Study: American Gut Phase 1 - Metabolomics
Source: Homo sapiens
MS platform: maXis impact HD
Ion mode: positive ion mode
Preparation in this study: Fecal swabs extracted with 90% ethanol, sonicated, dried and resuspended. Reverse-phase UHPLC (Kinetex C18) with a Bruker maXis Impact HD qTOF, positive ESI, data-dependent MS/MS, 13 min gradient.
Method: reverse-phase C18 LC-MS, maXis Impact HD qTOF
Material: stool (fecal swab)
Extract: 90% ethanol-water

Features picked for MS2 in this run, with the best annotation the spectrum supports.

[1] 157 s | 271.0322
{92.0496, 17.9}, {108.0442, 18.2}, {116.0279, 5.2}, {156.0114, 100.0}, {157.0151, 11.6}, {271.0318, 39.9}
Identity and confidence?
Putatively sulfamethizole (C9H10N4O2S2, [M+H]+): Cc1nnc(NS(=O)(=O)c2ccc(N)cc2)s1.
Fragment ions: 92.0496 = C6H6N+ from *c1ccc(N)cc1; 108.0442 = C6H6NO+ (loss of C3H5N3OS2); 116.0279 = C3H6N3S+ (loss of C6H5NO2S); 156.0114 = C6H6NO2S+ from *S(=O)(=O)c1ccc(N)cc1; 271.0318 = precursor

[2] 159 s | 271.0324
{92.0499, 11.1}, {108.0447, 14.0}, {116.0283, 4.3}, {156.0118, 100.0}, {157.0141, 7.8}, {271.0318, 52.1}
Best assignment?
Neutral formula C9H10N4O2S2 ([M+H]+); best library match sulfamethizole, SMILES Cc1nnc(NS(=O)(=O)c2ccc(N)cc2)s1.
Fragment ions: 92.0499 = C6H6N+ from *c1ccc(N)cc1; 108.0447 = C6H6NO+ (loss of C3H5N3OS2); 116.0283 = C3H6N3S+ (loss of C6H5NO2S); 156.0118 = C6H6NO2S+ from *S(=O)(=O)c1ccc(N)cc1; 271.0318 = precursor

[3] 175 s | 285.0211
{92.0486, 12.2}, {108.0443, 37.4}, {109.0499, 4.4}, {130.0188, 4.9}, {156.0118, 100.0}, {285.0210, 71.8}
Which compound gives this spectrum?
Putatively Sulfachloropyridazine (C10H9ClN4O2S, [M+H]+): Nc1ccc(S(=O)(=O)Nc2ccc(Cl)nn2)cc1 Ambiguous: Sulfaclozine (Nc1ccc(S(=O)(=O)Nc2cncc(Cl)n2)cc1) fits too.
Fragment ions: 92.0486 = C6H6N+ (loss of C4H4ClN3O2S); 108.0443 = C6H6NO+ (loss of C4H4ClN3OS); 156.0118 = C6H6NO2S+ (loss of C4H4ClN3); 285.0210 = precursor

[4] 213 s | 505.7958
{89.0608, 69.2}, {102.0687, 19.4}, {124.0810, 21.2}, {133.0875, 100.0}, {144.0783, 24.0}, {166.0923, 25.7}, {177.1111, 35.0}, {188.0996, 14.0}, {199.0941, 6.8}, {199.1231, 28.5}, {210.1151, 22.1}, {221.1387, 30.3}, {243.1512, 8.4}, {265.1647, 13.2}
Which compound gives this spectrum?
No confident match or formula.

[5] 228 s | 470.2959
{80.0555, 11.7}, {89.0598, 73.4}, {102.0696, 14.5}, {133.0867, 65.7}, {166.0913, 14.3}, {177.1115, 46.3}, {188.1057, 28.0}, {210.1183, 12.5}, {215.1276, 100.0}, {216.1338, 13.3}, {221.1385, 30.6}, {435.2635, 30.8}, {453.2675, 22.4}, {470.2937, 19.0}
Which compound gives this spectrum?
Composition C21H44NO10+; not identified further.
Fragment ions: 89.0598 = C4H9O2+; 177.1115 = C8H17O4+; 188.1057 = C12H14NO+; 215.1276 = C11H19O4+; 221.1385 = C10H21O5+; 453.2675 = C21H41O10+ (loss of NH3); 470.2937 = precursor
